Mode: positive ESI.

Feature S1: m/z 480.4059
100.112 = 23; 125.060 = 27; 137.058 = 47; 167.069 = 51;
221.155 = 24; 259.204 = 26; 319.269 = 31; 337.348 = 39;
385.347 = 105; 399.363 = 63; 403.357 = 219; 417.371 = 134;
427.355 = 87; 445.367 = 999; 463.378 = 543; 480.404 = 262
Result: Composition C29H54NO4+; not identified further. (p = 0.99). RT 292 s.
Peaks: m/z 385.347 C27H45O+ (C2H9NO3 lost); m/z 399.363 C28H47O+ (CH7NO3 lost); m/z 403.357 C27H47O2+ (C2H7NO2 lost); m/z 417.371 C28H49O2+ (CH5NO2 lost); m/z 427.355 C29H47O2+ (2 H2O + NH3 lost); m/z 445.367 C29H49O3+ (H2O + NH3 lost); m/z 463.378 C29H51O4+ (NH3 lost); m/z 480.404 C29H54NO4+ (precursor)

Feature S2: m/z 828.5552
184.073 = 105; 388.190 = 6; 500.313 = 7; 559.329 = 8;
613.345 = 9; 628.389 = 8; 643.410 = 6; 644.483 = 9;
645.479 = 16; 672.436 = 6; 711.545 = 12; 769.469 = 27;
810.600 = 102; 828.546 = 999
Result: [M+H]+ of PC 40:9, C48H78NO8P (rule-based lipid annotation). RT 325 s.
Peaks: m/z 184.073 C5H15NO4P+; m/z 500.313 C26H47NO6P+; m/z 643.410 C38H60O6P+ (C10H19NO2 lost); m/z 672.436 C39H63NO6P+ (C9H16O2 lost); m/z 828.546 C48H79NO8P+ (precursor)

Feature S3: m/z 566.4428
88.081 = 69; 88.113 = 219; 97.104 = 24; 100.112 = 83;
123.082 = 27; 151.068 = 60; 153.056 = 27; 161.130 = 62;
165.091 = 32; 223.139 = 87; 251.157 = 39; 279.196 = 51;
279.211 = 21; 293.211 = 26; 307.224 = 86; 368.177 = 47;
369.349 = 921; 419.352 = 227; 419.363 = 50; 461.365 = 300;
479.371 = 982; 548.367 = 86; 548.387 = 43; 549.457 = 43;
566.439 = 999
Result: Composition C33H60NO6+; not identified further. (p = 0.91). RT 249 s.
Peaks: m/z 279.196 C17H27O3+; m/z 419.352 C27H47O3+ (C6H13NO3 lost); m/z 461.365 C29H49O4+ (C4H11NO2 lost); m/z 479.371 C29H51O5+ (C4H9NO lost); m/z 566.439 C33H60NO6+ (precursor)

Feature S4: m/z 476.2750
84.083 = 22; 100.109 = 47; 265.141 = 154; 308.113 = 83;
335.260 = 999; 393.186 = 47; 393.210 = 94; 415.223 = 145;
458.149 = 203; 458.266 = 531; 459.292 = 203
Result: [M+H]+ of LPE 18:3, C23H42NO7P (rule-based lipid annotation). The chain is known only by its carbons and double bonds. RT 64 s.
Peaks: m/z 335.260 C21H35O3+ (C2H8NO4P lost); m/z 415.223 C21H36O6P+ (C2H7NO lost); m/z 458.266 C23H41NO6P+ (H2O lost)

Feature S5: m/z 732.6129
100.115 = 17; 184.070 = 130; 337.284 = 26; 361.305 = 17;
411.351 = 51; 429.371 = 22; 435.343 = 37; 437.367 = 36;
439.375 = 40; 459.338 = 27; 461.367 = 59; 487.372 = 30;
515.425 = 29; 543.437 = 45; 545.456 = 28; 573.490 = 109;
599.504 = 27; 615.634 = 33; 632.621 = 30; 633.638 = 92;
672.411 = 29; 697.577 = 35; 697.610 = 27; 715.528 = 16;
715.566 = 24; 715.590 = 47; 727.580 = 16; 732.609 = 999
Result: Precursor ion composition C45H82NO6+; no structure assigned. RT 522 s.
Peaks: m/z 411.351 C28H45NO+•; m/z 429.371 C29H49O2+; m/z 545.456 C35H61O4+ (C10H21NO2 lost); m/z 573.490 C37H65O4+ (C8H17NO2 lost); m/z 599.504 C39H67O4+ (C6H15NO2 lost); m/z 697.577 C45H77O5+ (H2O + NH3 lost); m/z 715.590 C45H79O6+ (NH3 lost); m/z 732.609 C45H82NO6+ (precursor)

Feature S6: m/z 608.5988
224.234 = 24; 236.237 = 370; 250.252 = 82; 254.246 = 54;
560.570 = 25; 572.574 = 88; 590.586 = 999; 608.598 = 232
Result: Composition C39H78NO3+; not identified further. Class: Sphingolipids. (p = 1.00). RT 493 s.
Peaks: m/z 236.237 C16H30N+; m/z 250.252 C17H32N+; m/z 572.574 C39H74NO+ (2 H2O lost); m/z 590.586 C39H76NO2+ (H2O lost); m/z 608.598 C39H78NO3+ (precursor)

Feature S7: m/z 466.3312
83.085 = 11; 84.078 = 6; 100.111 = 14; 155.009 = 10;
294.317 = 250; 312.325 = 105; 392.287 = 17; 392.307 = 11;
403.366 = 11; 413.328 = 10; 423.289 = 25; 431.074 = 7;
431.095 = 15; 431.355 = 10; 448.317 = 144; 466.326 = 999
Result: C23H48NO6P, [M+H]+: LPE O-18:1 or an isomer (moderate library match). (ether lysophosphatidylethanolamine). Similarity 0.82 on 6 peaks. RT 174 s.
Peaks: m/z 294.317 C20H40N+ (C3H9O6P lost); m/z 312.325 C20H42NO+ (C3H7O5P lost); m/z 466.326 C23H49NO6P+ (precursor)

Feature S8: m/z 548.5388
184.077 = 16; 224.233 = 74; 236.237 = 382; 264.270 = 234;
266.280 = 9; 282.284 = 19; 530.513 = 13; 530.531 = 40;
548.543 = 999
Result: Best ion formula, uncertain: C36H70NO2+. This ion alone may not settle the call. (p = 0.79). RT 445 s.
Peaks: m/z 236.237 C16H30N+; m/z 264.270 C18H34N+; m/z 530.531 C36H68NO+ (H2O lost); m/z 548.543 C36H70NO2+ (precursor)

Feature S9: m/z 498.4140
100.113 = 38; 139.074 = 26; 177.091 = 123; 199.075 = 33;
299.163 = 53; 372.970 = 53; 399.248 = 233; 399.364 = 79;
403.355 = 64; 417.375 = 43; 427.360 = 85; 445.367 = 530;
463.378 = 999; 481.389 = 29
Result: Likely formula C29H52O5 ([M+NH4]+, ion C29H56NO5+). (p = 0.96). RT 200 s.
Peaks: m/z 177.091 C11H13O2+; m/z 399.364 C28H47O+ (CH9NO4 lost); m/z 417.375 C28H49O2+ (CH7NO3 lost); m/z 427.360 C29H47O2+ (H9NO3 lost); m/z 445.367 C29H49O3+ (2 H2O + NH3 lost); m/z 463.378 C29H51O4+ (H2O + NH3 lost)

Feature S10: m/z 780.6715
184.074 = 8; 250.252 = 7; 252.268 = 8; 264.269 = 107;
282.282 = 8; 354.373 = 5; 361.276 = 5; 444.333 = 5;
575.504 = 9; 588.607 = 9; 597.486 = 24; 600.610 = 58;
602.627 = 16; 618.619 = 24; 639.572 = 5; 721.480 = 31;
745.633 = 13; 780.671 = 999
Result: Likely formula C47H91NO8 ([M+H-H2O]+, ion C47H90NO7+). (p = 0.94). RT 485 s.
Peaks: m/z 250.252 C17H32N+; m/z 252.268 C17H34N+; m/z 264.269 C18H34N+; m/z 354.373 C23H48NO+; m/z 361.276 C23H37O3+; m/z 444.333 C24H46NO6+; m/z 575.504 C37H67O4+; m/z 588.607 C40H78NO+ (C7H12O6 lost); m/z 600.610 C41H78NO+ (C6H12O6 lost); m/z 602.627 C41H80NO+ (C6H10O6 lost); m/z 618.619 C41H80NO2+ (C6H10O5 lost); m/z 745.633 C47H85O6+ (H2O + NH3 lost); m/z 780.671 C47H90NO7+ (precursor)

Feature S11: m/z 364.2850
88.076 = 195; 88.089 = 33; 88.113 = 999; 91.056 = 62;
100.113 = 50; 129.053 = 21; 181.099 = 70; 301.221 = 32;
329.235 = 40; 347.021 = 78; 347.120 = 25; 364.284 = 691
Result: Composition C22H38NO3+; not identified further. (p = 0.98). RT 54 s.
Peaks: m/z 88.076 C4H10NO+; m/z 88.113 C5H14N+; m/z 100.113 C6H14N+; m/z 364.284 C22H38NO3+ (precursor)

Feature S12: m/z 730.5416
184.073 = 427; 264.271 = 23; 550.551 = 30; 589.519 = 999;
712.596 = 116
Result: Composition C40H77NO8P+; not identified further. Class: Glycerophospholipids. (p = 0.98). RT 402 s.
Peaks: m/z 184.073 C5H15NO4P+; m/z 589.519 C38H69O4+ (C2H8NO4P lost)

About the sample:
Run type: pooled QC
Method: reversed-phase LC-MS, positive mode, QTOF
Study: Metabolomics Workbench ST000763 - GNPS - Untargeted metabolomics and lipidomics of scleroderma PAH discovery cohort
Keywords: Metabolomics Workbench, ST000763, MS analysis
